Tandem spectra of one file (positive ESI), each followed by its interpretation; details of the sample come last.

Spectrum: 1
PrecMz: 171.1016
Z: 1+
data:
  55.018: 10  # C3H3O+
  55.055: 99  # C4H7+
  56.965: 4
  57.070: 5  # C4H9+
  67.055: 20  # C5H7+
  69.034: 11  # C4H5O+
  69.070: 19  # C5H9+
  72.045: 15
  79.054: 20  # C6H7+ (C3H8O3 lost)
  81.070: 18  # C6H9+ (C3H6O3 lost)
  83.049: 7  # C5H7O+ (C4H8O2 lost)
  83.086: 69  # C6H11+ (C3H4O3 lost)
  85.065: 3
  88.953: 16
  89.071: 23
  93.070: 7  # C7H9+ (C2H6O3 lost)
  97.101: 100  # C7H13+ (C2H2O3 lost)
  98.105: 4
  100.112: 8
  101.096: 3
  106.963: 5
  107.086: 30  # C8H11+ (CH2O2 + H2O lost)
  107.951: 4
  111.044: 4
  111.080: 5  # C7H11O+ (C2H4O2 lost)
  117.057: 8
  125.096: 34  # C8H13O+ (CH2O2 lost)
  125.961: 5
  130.966: 9
  135.080: 6  # C9H11O+ (2 H2O lost)
  139.052: 3
  142.147: 6
  147.945: 4
  148.057: 7
  148.977: 19
  153.091: 5  # C9H13O2+ (H2O lost)
Annotation: The ion is C9H15O3+. Estimated probability 1.00. tR 142 s.

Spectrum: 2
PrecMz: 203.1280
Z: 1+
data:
  55.055: 3
  56.965: 10
  57.070: 100  # C4H9+
  73.065: 9  # C4H9O+
  83.086: 9  # C6H11+
  95.086: 4
  134.096: 19
  137.055: 21
  139.112: 6  # C9H15O+ (CH2O2 + H2O lost)
  142.047: 5
  146.059: 4
  151.052: 15
  157.122: 26  # C9H17O2+ (CH2O2 lost)
  160.057: 20
  162.042: 4
  168.054: 4
  173.012: 3
Annotation: The ion is C10H19O4+. Estimated probability 0.97. tR 143 s.

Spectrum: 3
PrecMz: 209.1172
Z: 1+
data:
  53.039: 23  # C4H5+
  55.018: 23  # C3H3O+
  67.055: 80  # C5H7+
  69.070: 44  # C5H9+
  79.054: 39  # C6H7+
  81.034: 100  # C5H5O+
  81.070: 67  # C6H9+
  83.049: 33  # C5H7O+
  84.960: 86
  91.054: 28  # C7H7+
  93.070: 42  # C7H9+
  95.049: 33  # C6H7O+
  97.065: 22  # C6H9O+
  98.984: 41
  102.971: 18
  107.049: 48  # C7H7O+
  107.086: 34  # C8H11+
  111.044: 33  # C6H7O2+ (C6H10O lost)
  117.070: 28  # C9H9+ (C3H8O3 lost)
  119.086: 23  # C9H11+ (C3H6O3 lost)
  121.101: 58  # C9H13+ (C3H4O3 lost)
  131.086: 25  # C10H11+ (C2H6O3 lost)
  135.117: 51  # C10H15+ (C2H2O3 lost)
  143.997: 25
  145.065: 25  # C10H9O+ (C2H8O2 lost)
  145.101: 73  # C11H13+ (CH2O2 + H2O lost)
  149.061: 18  # C9H9O2+ (C3H8O lost)
  149.096: 23  # C10H13O+ (C2H4O2 lost)
  150.066: 45
  155.086: 27  # C12H11+ (3 H2O lost)
  163.112: 62  # C11H15O+ (CH2O2 lost)
  167.047: 61
  168.077: 27  # C9H12O3+•
  173.097: 46  # C12H13O+ (2 H2O lost)
  191.106: 43  # C12H15O2+ (H2O lost)
  209.117: 28  # C12H17O3+ (precursor)
Annotation: The ion is C12H17O3+. Estimated probability 1.00. tR 144 s.

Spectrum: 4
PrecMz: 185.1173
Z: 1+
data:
  57.070: 29  # C4H9+
  69.070: 2  # C5H9+
  71.050: 2  # C4H7O+
  81.070: 6  # C6H9+
  83.049: 3  # C5H7O+
  83.086: 4  # C6H11+
  84.960: 23
  85.029: 2  # C4H5O2+
  93.070: 2  # C7H9+ (C3H8O3 lost)
  95.086: 2  # C7H11+ (C3H6O3 lost)
  97.101: 2  # C7H13+ (C3H4O3 lost)
  102.970: 5
  107.086: 10  # C8H11+ (C2H6O3 lost)
  109.065: 10  # C7H9O+ (C3H8O2 lost)
  109.101: 4  # C8H13+ (C2H4O3 lost)
  111.044: 36  # C6H7O2+ (C4H10O lost)
  111.080: 2  # C7H11O+ (C3H6O2 lost)
  111.117: 2  # C8H15+ (C2H2O3 lost)
  114.092: 4
  117.980: 3
  120.981: 3
  121.101: 9  # C9H13+ (CH2O2 + H2O lost)
  123.117: 2  # C9H15+ (CH2O3 lost)
  125.096: 24  # C8H13O+ (C2H4O2 lost)
  125.986: 2
  127.076: 6  # C7H11O2+ (C3H6O lost)
  129.055: 5  # C6H9O3+ (C4H8 lost)
  137.096: 2  # C9H13O+ (CH4O2 lost)
  139.112: 8  # C9H15O+ (CH2O2 lost)
  143.997: 5
  149.096: 2  # C10H13O+ (2 H2O lost)
  155.107: 5  # C9H15O2+ (CH2O lost)
  157.122: 2  # C9H17O2+ (CO lost)
  162.007: 4
  167.107: 16  # C10H15O2+ (H2O lost)
  185.117: 100  # C10H17O3+ (precursor)
Annotation: The ion is C10H17O3+. Estimated probability 1.00. tR 145 s.

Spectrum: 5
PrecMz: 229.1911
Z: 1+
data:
  55.055: 13  # C4H7+
  57.070: 18  # C4H9+
  62.060: 45  # C2H8NO+
  67.055: 12  # C5H7+
  69.070: 100  # C5H9+
  70.074: 5
  71.049: 4  # C4H7O+
  81.034: 7  # C5H5O+
  81.070: 13  # C6H9+
  83.086: 31  # C6H11+
  85.101: 17  # C6H13+
  88.076: 13  # C4H10NO+
  93.070: 6  # C7H9+
  95.086: 13  # C7H11+
  97.065: 5  # C6H9O+
  97.101: 21  # C7H13+
  107.086: 14  # C8H11+
  109.101: 12  # C8H13+
  111.117: 25  # C8H15+
  112.120: 5
  113.096: 15  # C7H13O+
  119.085: 5  # C9H11+
  121.101: 6  # C9H13+
  123.117: 9  # C9H15+
  125.132: 13  # C9H17+
  133.101: 15  # C10H13+ (C2H12N2O2 lost)
  137.096: 4  # C9H13O+ (C3H12N2O lost)
  147.117: 20  # C11H15+ (CH10N2O2 lost)
  151.112: 15  # C10H15O+ (C2H10N2O lost)
  165.128: 36  # C11H17O+ (CH8N2O lost)
  166.159: 5  # C11H20N+ (CH5NO2 lost)
  167.107: 11
  193.123: 11
  210.149: 5
  211.133: 24
  212.164: 48  # C12H22NO2+ (NH3 lost)
Annotation: Best ion formula, uncertain: C12H25N2O2+. Estimated probability 0.72. tR 146 s.

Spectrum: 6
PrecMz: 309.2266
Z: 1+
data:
  57.034: 10  # C3H5O+
  59.050: 100  # C3H7O+
  117.091: 22  # C6H13O2+
  166.123: 6
  175.133: 4  # C9H19O3+
  250.075: 5
  268.085: 11
Annotation: Likely formula C15H32O6 ([M+H]+, ion C15H33O6+). Likely class: Organooxygen compounds. Estimated probability 0.97. tR 149 s.
Possible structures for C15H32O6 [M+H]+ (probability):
- PPG (5), CC(O)COC(C)COC(C)COC(C)COC(C)CO: 0.28
- CC(O)COCC(C)OC(C)COCC(C)OC(C)CO: 0.08
- CC(O)COC(C)COCC(C)OCC(C)OCC(C)O: 0.04
- OCCCOCCCOCCCOCCCOCCCO: 0.03
- something else: 0.57

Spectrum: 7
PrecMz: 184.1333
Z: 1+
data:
  72.081: 3
  81.070: 3
  84.960: 4
  97.065: 3
  107.086: 3
  111.080: 3
  121.101: 13  # C9H13+ (CH5NO2 lost)
  123.117: 8  # C9H15+ (CH3NO2 lost)
  125.096: 8  # C8H13O+ (C2H5NO lost)
  139.112: 88  # C9H15O+ (CH3NO lost)
  140.115: 4
  167.107: 100  # C10H15O2+ (NH3 lost)
  168.110: 5
Annotation: The ion is C10H18NO2+. Estimated probability 1.00. tR 149 s.

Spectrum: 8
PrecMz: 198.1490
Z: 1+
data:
  57.070: 3
  67.055: 4  # C5H7+
  69.070: 15  # C5H9+
  74.931: 9
  79.054: 6  # C6H7+
  81.070: 28  # C6H9+
  82.065: 3
  83.073: 5
  83.086: 3
  93.070: 8  # C7H9+
  95.086: 5  # C7H11+
  97.065: 6  # C6H9O+
  100.076: 100  # C5H10NO+ (C6H10O lost)
  107.086: 9  # C8H11+ (C3H9NO2 lost)
  111.117: 4  # C8H15+ (C3H5NO2 lost)
  115.957: 3
  121.101: 3
  123.117: 4
  124.076: 3
  125.003: 4
  133.968: 5
  135.117: 23  # C10H15+ (CH5NO2 lost)
  142.086: 6  # C7H12NO2+ (C4H8 lost)
  151.979: 3
  152.143: 17  # C10H18N+ (CH2O2 lost)
  153.128: 9  # C10H17O+ (CH3NO lost)
  170.154: 3
  180.138: 4
  198.149: 83  # C11H20NO2+ (precursor)
Annotation: The ion is C11H20NO2+. Estimated probability 0.95. tR 151 s.

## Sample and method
Source given for the study: environmental samples
Acquired on: Q Exactive
Preparation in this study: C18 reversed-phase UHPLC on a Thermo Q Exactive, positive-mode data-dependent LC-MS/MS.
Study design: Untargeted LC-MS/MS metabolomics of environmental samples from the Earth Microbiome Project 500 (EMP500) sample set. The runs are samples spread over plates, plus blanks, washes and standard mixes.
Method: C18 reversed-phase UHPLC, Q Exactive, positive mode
Title: EMP 500 Metabolomics
Tags: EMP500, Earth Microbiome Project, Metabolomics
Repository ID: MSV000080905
